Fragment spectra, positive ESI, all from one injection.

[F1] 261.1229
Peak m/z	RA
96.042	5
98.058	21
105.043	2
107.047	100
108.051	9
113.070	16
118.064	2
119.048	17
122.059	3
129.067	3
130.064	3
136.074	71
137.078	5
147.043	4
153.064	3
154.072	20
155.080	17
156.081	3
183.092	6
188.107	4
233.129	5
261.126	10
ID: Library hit: cyclo(tyrosyl-prolyl); C14H16N2O3; [M+H]+; O=C1NC(Cc2ccc(O)cc2)C(=O)N2CCCC12. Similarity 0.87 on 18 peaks. Retention time: 1.7 min.
Peak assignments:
  96.042 = C5H6NO+ (loss of C9H11NO2)
  98.058 = C5H8NO+ (loss of C9H9NO2)
  105.043 = C6H5N2+ (loss of C8H12O3)
  107.047 = C7H7O+ hydroxybenzyl
  113.070 = C5H9N2O+ (loss of C9H8O2)
  118.064 = C8H8N+ (loss of C6H9NO3)
  119.048 = C8H7O+ (loss of C6H10N2O2)
  122.059 = C7H8NO+ (loss of C7H9NO2)
  136.074 = C8H10NO+ tyrosine immonium
  147.043 = C9H7O2+ (loss of C5H10N2O)
  153.064 = C7H9N2O2+ (*C1NC(=O)C2CCCN2C1=O)
  155.080 = C7H11N2O2+ (*C1NC(=O)C2CCCN2C1=O)
  188.107 = C12H14NO+ (loss of C2H3NO2)

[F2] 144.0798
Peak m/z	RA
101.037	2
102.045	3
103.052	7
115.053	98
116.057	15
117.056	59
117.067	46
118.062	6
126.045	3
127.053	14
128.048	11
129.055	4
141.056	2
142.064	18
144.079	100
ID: Ion formula C10H10N+; adduct and structure open. Likely class: Indoles and derivatives. Confidence 0.98. Retention time: 2.2 min.
Peak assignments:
  103.052 = C8H7+ (loss of C2H3N)
  115.053 = C9H7+ (loss of CH3N)
  117.067 = C9H9+ (loss of HCN)
  127.053 = C10H7+ (loss of NH3)
  128.048 = C9H6N+ (loss of CH4)
  144.079 = precursor

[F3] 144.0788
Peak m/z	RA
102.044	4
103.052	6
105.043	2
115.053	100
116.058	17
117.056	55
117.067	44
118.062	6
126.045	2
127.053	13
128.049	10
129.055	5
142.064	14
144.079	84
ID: Ion formula C10H10N+; adduct and structure open. Confidence 0.92. Retention time: 2.2 min.
Peak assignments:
  103.052 = C8H7+ (loss of C2H3N)
  115.053 = C9H7+ (loss of CH3N)
  117.067 = C9H9+ (loss of HCN)
  127.053 = C10H7+ (loss of NH3)
  128.049 = C9H6N+ (loss of CH4)
  144.079 = precursor

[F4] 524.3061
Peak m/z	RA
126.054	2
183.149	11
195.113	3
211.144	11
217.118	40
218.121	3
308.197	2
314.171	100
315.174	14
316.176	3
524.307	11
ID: Ion C25H42N5O7+, likely [M+H]+ of C25H41N5O7; structure open. Likely class: Polypeptides. Confidence 0.99. Retention time: 3.4 min.
Candidates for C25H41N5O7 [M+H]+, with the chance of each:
  0.16 CCC(C)C(NC(=O)C1CCCN1)C(=O)N1CCCC1C(=O)N1CCCC1C(=O)NC(C(=O)O)C(C)O (in silico)
  0.08 CC(C)CC(NC(=O)C1CCCN1)C(=O)N1CCCC1C(=O)N1CCCC1C(=O)NC(C(=O)O)C(C)O (in silico)
  0.76 none of these
Peak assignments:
  183.149 = C10H19N2O+
  524.307 = precursor

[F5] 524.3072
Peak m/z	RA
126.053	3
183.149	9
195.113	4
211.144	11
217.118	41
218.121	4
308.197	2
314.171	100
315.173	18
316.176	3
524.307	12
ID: Ion C25H42N5O7+, likely [M+H]+ of C25H41N5O7; structure open. Likely class: Polypeptides. Confidence 0.99. Retention time: 3.5 min.
Candidates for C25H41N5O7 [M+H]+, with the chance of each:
  0.16 CCC(C)C(NC(=O)C1CCCN1)C(=O)N1CCCC1C(=O)N1CCCC1C(=O)NC(C(=O)O)C(C)O (in silico)
  0.08 CC(C)CC(NC(=O)C1CCCN1)C(=O)N1CCCC1C(=O)N1CCCC1C(=O)NC(C(=O)O)C(C)O (in silico)
  0.76 none of these
Peak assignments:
  183.149 = C10H19N2O+
  211.144 = C11H19N2O2+
  524.307 = precursor

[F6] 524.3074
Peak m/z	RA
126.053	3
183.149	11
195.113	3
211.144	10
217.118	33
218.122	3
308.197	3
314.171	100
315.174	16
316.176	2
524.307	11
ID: Ion C25H42N5O7+, likely [M+H]+ of C25H41N5O7; structure open. Likely class: Polypeptides. Confidence 0.99. Retention time: 3.5 min.
Candidates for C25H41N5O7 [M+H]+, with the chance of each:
  0.16 CCC(C)C(NC(=O)C1CCCN1)C(=O)N1CCCC1C(=O)N1CCCC1C(=O)NC(C(=O)O)C(C)O (in silico)
  0.08 CC(C)CC(NC(=O)C1CCCN1)C(=O)N1CCCC1C(=O)N1CCCC1C(=O)NC(C(=O)O)C(C)O (in silico)
  0.76 none of these
Peak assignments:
  183.149 = C10H19N2O+
  524.307 = precursor

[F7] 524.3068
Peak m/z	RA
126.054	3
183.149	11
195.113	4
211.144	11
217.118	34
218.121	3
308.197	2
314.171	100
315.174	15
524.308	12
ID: Ion C25H42N5O7+, likely [M+H]+ of C25H41N5O7; structure open. Likely class: Polypeptides. Confidence 0.99. Retention time: 3.5 min.
Candidates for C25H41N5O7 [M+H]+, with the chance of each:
  0.16 CCC(C)C(NC(=O)C1CCCN1)C(=O)N1CCCC1C(=O)N1CCCC1C(=O)NC(C(=O)O)C(C)O (in silico)
  0.08 CC(C)CC(NC(=O)C1CCCN1)C(=O)N1CCCC1C(=O)N1CCCC1C(=O)NC(C(=O)O)C(C)O (in silico)
  0.76 none of these
Peak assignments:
  183.149 = C10H19N2O+
  211.144 = C11H19N2O2+
  524.308 = precursor

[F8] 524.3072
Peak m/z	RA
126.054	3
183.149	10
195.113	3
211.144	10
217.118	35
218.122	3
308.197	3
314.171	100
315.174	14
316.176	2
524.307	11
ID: Ion C25H42N5O7+, likely [M+H]+ of C25H41N5O7; structure open. Likely class: Polypeptides. Confidence 0.99. Retention time: 3.6 min.
Candidates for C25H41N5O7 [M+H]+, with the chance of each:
  0.16 CCC(C)C(NC(=O)C1CCCN1)C(=O)N1CCCC1C(=O)N1CCCC1C(=O)NC(C(=O)O)C(C)O (in silico)
  0.08 CC(C)CC(NC(=O)C1CCCN1)C(=O)N1CCCC1C(=O)N1CCCC1C(=O)NC(C(=O)O)C(C)O (in silico)
  0.76 none of these
Peak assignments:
  183.149 = C10H19N2O+
  211.144 = C11H19N2O2+
  524.307 = precursor

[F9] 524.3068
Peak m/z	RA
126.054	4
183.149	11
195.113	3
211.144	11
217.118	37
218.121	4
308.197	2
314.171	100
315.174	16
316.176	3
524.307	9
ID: Ion C25H42N5O7+, likely [M+H]+ of C25H41N5O7; structure open. Likely class: Polypeptides. Confidence 0.99. Retention time: 3.6 min.
Candidates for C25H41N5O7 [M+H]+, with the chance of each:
  0.16 CCC(C)C(NC(=O)C1CCCN1)C(=O)N1CCCC1C(=O)N1CCCC1C(=O)NC(C(=O)O)C(C)O (in silico)
  0.08 CC(C)CC(NC(=O)C1CCCN1)C(=O)N1CCCC1C(=O)N1CCCC1C(=O)NC(C(=O)O)C(C)O (in silico)
  0.76 none of these
Peak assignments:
  183.149 = C10H19N2O+
  524.307 = precursor

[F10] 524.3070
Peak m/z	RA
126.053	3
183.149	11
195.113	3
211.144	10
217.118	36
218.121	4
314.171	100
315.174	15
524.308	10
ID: Ion C25H42N5O7+, likely [M+H]+ of C25H41N5O7; structure open. Likely class: Polypeptides. Confidence 0.99. Retention time: 3.7 min.
Candidates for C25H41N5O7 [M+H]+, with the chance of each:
  0.16 CCC(C)C(NC(=O)C1CCCN1)C(=O)N1CCCC1C(=O)N1CCCC1C(=O)NC(C(=O)O)C(C)O (in silico)
  0.08 CC(C)CC(NC(=O)C1CCCN1)C(=O)N1CCCC1C(=O)N1CCCC1C(=O)NC(C(=O)O)C(C)O (in silico)
  0.76 none of these
Peak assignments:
  183.149 = C10H19N2O+
  524.308 = precursor

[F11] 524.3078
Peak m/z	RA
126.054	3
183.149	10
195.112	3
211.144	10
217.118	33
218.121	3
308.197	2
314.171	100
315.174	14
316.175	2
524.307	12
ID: Ion C25H42N5O7+, likely [M+H]+ of C25H41N5O7; structure open. Likely class: Polypeptides. Confidence 0.98. Retention time: 3.7 min.
Candidates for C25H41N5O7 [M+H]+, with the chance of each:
  0.16 CCC(C)C(NC(=O)C1CCCN1)C(=O)N1CCCC1C(=O)N1CCCC1C(=O)NC(C(=O)O)C(C)O (in silico)
  0.08 CC(C)CC(NC(=O)C1CCCN1)C(=O)N1CCCC1C(=O)N1CCCC1C(=O)NC(C(=O)O)C(C)O (in silico)
  0.76 none of these
Peak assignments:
  183.149 = C10H19N2O+
  524.307 = precursor

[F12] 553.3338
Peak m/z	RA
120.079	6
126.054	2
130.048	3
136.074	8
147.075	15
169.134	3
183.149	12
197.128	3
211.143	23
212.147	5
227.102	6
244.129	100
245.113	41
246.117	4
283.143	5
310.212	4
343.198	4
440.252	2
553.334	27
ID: Ion C26H45N6O7+, likely [M+H]+ of C26H44N6O7; structure open. Confidence 0.98. Retention time: 3.9 min.
Candidates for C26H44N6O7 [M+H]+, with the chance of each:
  0.49 CC(C)CC(N)C(=O)N1CCCC1C(=O)NC(C(=O)N1CCCC1C(=O)NC(CCC(N)=O)C(=O)O)C(C)C
  0.04 CCC(C)C(N)C(=O)N1CCCC1C(=O)NC(C(=O)N1CCCC1C(=O)NC(CCC(N)=O)C(=O)O)C(C)C (in silico)
  0.47 none of these
Peak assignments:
  120.079 = C8H10N+
  136.074 = C8H10NO+
  147.075 = C5H11N2O3+
  183.149 = C10H19N2O+
  211.143 = C11H19N2O2+
  553.334 = precursor

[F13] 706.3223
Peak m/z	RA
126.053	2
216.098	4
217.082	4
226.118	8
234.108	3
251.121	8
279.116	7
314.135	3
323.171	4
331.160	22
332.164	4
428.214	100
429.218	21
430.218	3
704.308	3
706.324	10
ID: Ion C32H48N7O9S+, likely [M+H]+ of C32H47N7O9S; structure open. Likely class: Polypeptides. Confidence 0.98. Retention time: 4.0 min.
Candidates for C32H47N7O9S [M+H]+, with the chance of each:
  0.21 CSCCC(N)C(=O)NC(Cc1ccccc1)C(=O)N1CCCC1C(=O)N1CCCC1C(=O)NC(CCC(N)=O)C(=O)NC(CO)C(=O)O (in silico)
  0.79 none of these

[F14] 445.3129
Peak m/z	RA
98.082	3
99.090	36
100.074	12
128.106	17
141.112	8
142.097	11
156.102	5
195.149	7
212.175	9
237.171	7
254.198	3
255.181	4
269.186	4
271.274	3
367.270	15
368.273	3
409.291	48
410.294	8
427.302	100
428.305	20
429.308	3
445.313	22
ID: Ion formula C20H41N6O5+; adduct and structure open. This ion alone may not settle the call. Confidence 0.90. Retention time: 4.6 min.
Peak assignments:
  99.090 = C5H11N2+
  100.074 = C5H10NO+
  128.106 = C7H14NO+
  141.112 = C6H13N4+
  142.097 = C6H12N3O+
  156.102 = C8H14NO2+
  195.149 = C11H19N2O+
  237.171 = C12H21N4O+
  367.270 = C19H35N4O3+ (loss of CH6N2O2)
  409.291 = C20H37N6O3+ (loss of 2 H2O)
  427.302 = C20H39N6O4+ (loss of H2O)
  445.313 = precursor

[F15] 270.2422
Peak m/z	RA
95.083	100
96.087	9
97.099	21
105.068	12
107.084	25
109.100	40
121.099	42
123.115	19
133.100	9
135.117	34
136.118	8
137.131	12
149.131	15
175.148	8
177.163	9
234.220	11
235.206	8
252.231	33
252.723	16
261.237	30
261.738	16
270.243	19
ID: Ion formula C16H32NO2+; adduct and structure open. Confidence 1.00. Retention time: 6.7 min.
Peak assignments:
  95.083 = C7H11+ (loss of C9H21NO2)
  97.099 = C7H13+ (loss of C9H19NO2)
  105.068 = C8H9+ (loss of C8H23NO2)
  107.084 = C8H11+ (loss of C8H21NO2)
  109.100 = C8H13+ (loss of C8H19NO2)
  121.099 = C9H13+ (loss of C7H19NO2)
  123.115 = C9H15+ (loss of C7H17NO2)
  133.100 = C10H13+ (loss of C6H19NO2)
  135.117 = C10H15+ (loss of C6H17NO2)
  137.131 = C10H17+ (loss of C6H15NO2)
  175.148 = C13H19+ (loss of C3H13NO2)
  177.163 = C13H21+ (loss of C3H11NO2)
  234.220 = C16H28N+ (loss of 2 H2O)
  235.206 = C16H27O+ (loss of H2O + NH3)
  252.231 = C16H30NO+ (loss of H2O)
  270.243 = precursor

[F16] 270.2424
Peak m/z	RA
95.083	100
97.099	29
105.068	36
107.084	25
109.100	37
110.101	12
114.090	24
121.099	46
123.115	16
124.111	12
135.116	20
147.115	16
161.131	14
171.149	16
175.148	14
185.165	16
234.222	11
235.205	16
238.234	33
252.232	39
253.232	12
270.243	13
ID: Ion formula C16H32NO2+; adduct and structure open. Confidence 1.00. Retention time: 7.1 min.
Peak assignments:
  95.083 = C7H11+ (loss of C9H21NO2)
  97.099 = C7H13+ (loss of C9H19NO2)
  105.068 = C8H9+ (loss of C8H23NO2)
  107.084 = C8H11+ (loss of C8H21NO2)
  109.100 = C8H13+ (loss of C8H19NO2)
  114.090 = C6H12NO+ (loss of C10H20O)
  121.099 = C9H13+ (loss of C7H19NO2)
  123.115 = C9H15+ (loss of C7H17NO2)
  124.111 = C8H14N+ (loss of C8H18O2)
  135.116 = C10H15+ (loss of C6H17NO2)
  147.115 = C11H15+ (loss of C5H17NO2)
  175.148 = C13H19+ (loss of C3H13NO2)
  235.205 = C16H27O+ (loss of H2O + NH3)
  252.232 = C16H30NO+ (loss of H2O)
  270.243 = precursor

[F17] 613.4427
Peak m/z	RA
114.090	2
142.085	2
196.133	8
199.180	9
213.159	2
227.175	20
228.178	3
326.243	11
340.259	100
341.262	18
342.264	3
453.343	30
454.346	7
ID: Ion C34H57N6O4+, likely [M+H]+ of C34H56N6O4; structure open. Likely class: Carboxylic acids and derivatives. Confidence 0.96. Retention time: 7.6 min.
Candidates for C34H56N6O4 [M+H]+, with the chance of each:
  0.15 CC(C)C(NC(=O)C(C(C)C)N(C)C)C(=O)N(C)C(C(=O)N(C)C(C(=O)NCCc1c[nH]c2ccccc12)C(C)C)C(C)C (in silico)
  0.85 none of these
Peak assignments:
  196.133 = C11H18NO2+
  199.180 = C11H23N2O+

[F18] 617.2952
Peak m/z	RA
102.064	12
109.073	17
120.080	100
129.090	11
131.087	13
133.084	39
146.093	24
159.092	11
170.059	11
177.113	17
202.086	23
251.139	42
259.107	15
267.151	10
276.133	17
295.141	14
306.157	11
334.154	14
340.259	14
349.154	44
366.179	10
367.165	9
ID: Unknown. Retention time: 7.9 min.

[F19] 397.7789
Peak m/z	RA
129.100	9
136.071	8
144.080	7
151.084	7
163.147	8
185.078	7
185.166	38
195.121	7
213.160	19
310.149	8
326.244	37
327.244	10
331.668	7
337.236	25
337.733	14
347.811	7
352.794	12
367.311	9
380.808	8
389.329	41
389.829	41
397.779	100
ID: Not annotated. Retention time: 8.2 min.

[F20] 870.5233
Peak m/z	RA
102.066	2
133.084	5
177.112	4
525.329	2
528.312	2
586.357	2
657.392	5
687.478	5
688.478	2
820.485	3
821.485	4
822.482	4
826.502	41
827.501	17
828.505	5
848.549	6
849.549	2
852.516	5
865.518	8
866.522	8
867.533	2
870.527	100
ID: No confident match or formula. Retention time: 9.1 min.

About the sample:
Species: Xenorhabdus
Acquired on: impact
Preparation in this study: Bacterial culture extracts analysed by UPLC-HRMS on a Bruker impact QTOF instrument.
Project: Xenorhabdus Photorhabdus GoetheUni
